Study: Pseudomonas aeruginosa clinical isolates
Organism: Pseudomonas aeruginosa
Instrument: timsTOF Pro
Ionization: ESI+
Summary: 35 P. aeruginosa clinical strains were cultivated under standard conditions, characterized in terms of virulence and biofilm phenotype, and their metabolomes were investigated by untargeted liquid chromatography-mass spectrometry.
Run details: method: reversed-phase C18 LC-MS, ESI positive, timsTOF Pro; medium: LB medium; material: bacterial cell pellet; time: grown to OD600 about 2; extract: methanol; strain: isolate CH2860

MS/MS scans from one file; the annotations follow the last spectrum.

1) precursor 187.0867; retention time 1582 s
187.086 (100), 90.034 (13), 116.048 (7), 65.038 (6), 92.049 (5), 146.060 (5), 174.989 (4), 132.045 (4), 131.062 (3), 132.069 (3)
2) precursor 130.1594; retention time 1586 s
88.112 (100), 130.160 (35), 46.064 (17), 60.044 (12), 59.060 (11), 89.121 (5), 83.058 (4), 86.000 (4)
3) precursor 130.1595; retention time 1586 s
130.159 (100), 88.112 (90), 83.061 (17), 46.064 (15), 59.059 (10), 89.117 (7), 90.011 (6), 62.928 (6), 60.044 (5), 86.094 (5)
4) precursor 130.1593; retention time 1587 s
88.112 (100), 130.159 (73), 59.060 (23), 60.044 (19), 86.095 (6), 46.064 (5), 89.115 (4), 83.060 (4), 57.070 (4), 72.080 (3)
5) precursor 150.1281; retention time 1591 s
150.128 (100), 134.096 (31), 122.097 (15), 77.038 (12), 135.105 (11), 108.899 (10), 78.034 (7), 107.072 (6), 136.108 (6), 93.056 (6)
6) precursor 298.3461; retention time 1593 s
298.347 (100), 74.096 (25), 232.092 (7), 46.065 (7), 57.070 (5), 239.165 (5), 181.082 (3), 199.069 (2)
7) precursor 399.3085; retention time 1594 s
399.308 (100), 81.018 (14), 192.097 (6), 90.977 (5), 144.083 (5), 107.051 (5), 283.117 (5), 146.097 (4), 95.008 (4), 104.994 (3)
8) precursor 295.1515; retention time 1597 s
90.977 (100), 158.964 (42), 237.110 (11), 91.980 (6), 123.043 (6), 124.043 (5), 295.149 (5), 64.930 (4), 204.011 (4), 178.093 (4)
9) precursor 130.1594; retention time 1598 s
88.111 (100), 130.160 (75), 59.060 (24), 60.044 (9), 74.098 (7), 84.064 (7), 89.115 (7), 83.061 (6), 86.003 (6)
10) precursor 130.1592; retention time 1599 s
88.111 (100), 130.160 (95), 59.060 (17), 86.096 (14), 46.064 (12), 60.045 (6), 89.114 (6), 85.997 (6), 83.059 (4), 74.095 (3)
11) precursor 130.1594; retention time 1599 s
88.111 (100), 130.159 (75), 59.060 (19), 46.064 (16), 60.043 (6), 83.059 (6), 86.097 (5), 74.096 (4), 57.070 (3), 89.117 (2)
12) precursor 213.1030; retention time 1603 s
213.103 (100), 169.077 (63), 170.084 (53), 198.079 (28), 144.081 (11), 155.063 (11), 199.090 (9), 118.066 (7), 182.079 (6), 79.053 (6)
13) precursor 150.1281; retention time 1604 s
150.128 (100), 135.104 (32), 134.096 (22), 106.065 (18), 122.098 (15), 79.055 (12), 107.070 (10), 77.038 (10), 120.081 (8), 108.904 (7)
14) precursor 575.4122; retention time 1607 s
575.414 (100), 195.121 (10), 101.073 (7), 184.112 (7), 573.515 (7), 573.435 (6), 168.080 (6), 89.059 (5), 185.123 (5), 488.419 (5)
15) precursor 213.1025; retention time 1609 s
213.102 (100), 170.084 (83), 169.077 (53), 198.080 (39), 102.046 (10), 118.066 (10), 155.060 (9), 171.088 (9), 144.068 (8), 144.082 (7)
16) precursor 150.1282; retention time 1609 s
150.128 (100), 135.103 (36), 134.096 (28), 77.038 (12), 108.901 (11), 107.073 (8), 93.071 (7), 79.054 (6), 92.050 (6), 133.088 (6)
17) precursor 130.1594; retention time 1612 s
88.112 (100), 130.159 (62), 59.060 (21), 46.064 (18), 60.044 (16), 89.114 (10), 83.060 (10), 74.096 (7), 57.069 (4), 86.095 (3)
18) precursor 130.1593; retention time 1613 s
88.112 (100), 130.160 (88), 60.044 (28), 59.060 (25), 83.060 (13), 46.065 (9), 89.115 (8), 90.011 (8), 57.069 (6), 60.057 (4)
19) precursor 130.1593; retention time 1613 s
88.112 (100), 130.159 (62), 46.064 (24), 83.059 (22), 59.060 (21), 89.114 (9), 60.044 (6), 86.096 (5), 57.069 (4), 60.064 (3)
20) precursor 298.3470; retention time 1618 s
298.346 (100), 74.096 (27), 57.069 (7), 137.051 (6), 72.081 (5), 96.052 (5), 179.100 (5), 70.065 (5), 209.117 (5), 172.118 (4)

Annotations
1 (187.0867): Composition C11H11N2O+; not identified further. (p = 0.97).
Assigned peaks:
  65.038 C5H5+ loss of C6H6N2O
  90.034 C6H4N+ loss of C5H7NO
  92.049 C6H6N+ loss of C5H5NO
  132.045 C8H6NO+ loss of C3H5N
  132.069 C8H8N2+•
  146.060 C9H8NO+ loss of C2H3N
  187.086 precursor
2 (130.1594): Composition C8H20N+; not identified further.
Assigned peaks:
  88.112 C5H14N+ loss of C3H6
  130.160 precursor
3 (130.1595): Composition C8H20N+; not identified further. Likely class: Organonitrogen compounds. (p = 0.99).
Assigned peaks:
  46.064 C2H8N+ loss of C6H12
  88.112 C5H14N+ loss of C3H6
  130.159 precursor
4 (130.1593): Composition C8H20N+; not identified further. Likely class: Organonitrogen compounds. (p = 0.99).
Assigned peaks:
  46.064 C2H8N+ loss of C6H12
  88.112 C5H14N+ loss of C3H6
  130.159 precursor
5 (150.1281): Composition C10H16N+; not identified further. (p = 0.99).
Assigned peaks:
  77.038 C6H5+ loss of C4H11N
  78.034 C5H4N+ loss of C5H12
  93.056 C6H7N+•
  107.072 C7H9N+•
  122.097 C8H12N+ loss of C2H4
  134.096 C9H12N+ loss of CH4
  135.105 C9H13N+•
  150.128 precursor
6 (298.3461): Composition C20H44N+; not identified further. Likely class: Organonitrogen compounds. (p = 1.00).
Assigned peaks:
  46.065 C2H8N+
  57.070 C4H9+
  74.096 C4H12N+
  298.347 precursor
7 (399.3085): Not annotated.
8 (295.1515): Unknown.
9 (130.1594): Composition C8H20N+; not identified further.
Assigned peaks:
  88.111 C5H14N+ loss of C3H6
  130.160 precursor
10 (130.1592): Composition C8H20N+; not identified further. (p = 0.99).
Assigned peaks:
  46.064 C2H8N+ loss of C6H12
  86.096 C5H12N+ loss of C3H8
  88.111 C5H14N+ loss of C3H6
  130.160 precursor
11 (130.1594): Composition C8H20N+; not identified further. Likely class: Organonitrogen compounds. (p = 0.99).
Assigned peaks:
  46.064 C2H8N+ loss of C6H12
  86.097 C5H12N+ loss of C3H8
  88.111 C5H14N+ loss of C3H6
  130.159 precursor
12 (213.1030): C13H12N2O, seen as [M+H]+. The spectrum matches Harmine, COc1ccc2c(c1)[nH]c1c(C)nccc12 (MSI level 2).
Assigned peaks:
  144.081 C10H10N+ loss of C3H3NO
  169.077 C11H9N2+ loss of C2H4O
  170.084 C11H10N2+•
  198.079 C12H10N2O+•
  213.103 precursor
13 (150.1281): Composition C10H16N+; not identified further.
Assigned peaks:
  77.038 C6H5+ loss of C4H11N
  79.055 C6H7+ loss of C4H9N
  106.065 C7H8N+ loss of C3H8
  120.081 C8H10N+ loss of C2H6
  134.096 C9H12N+ loss of CH4
  135.104 C9H13N+•
  150.128 precursor
14 (575.4122): No annotation.
15 (213.1025): Level 2: Harmine | C13H12N2O | [M+H]+ | COc1ccc2c(c1)[nH]c1c(C)nccc12.
Assigned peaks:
  144.082 C10H10N+ loss of C3H3NO
  155.060 C10H7N2+ loss of C3H6O
  169.077 C11H9N2+ loss of C2H4O
  170.084 C11H10N2+•
  198.080 C12H10N2O+•
  213.102 precursor
16 (150.1282): Composition C10H16N+; not identified further. (p = 0.99).
Assigned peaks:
  77.038 C6H5+ loss of C4H11N
  79.054 C6H7+ loss of C4H9N
  92.050 C6H6N+ loss of C4H10
  93.071 C7H9+ loss of C3H7N
  107.073 C7H9N+•
  134.096 C9H12N+ loss of CH4
  135.103 C9H13N+•
  150.128 precursor
17 (130.1594): Composition C8H20N+; not identified further. (p = 0.99).
Assigned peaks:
  74.096 C4H12N+ loss of C4H8
  88.112 C5H14N+ loss of C3H6
  130.159 precursor
18 (130.1593): Composition C8H20N+; not identified further. Likely class: Organonitrogen compounds. (p = 0.99).
Assigned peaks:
  46.065 C2H8N+ loss of C6H12
  57.069 C4H9+ loss of C4H11N
  88.112 C5H14N+ loss of C3H6
  130.160 precursor
19 (130.1593): Composition C8H20N+; not identified further.
Assigned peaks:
  46.064 C2H8N+ loss of C6H12
  86.096 C5H12N+ loss of C3H8
  88.112 C5H14N+ loss of C3H6
  130.159 precursor
20 (298.3470): Composition C20H44N+; not identified further. (p = 1.00).
Assigned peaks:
  57.069 C4H9+
  72.081 C4H10N+
  74.096 C4H12N+
  298.346 precursor
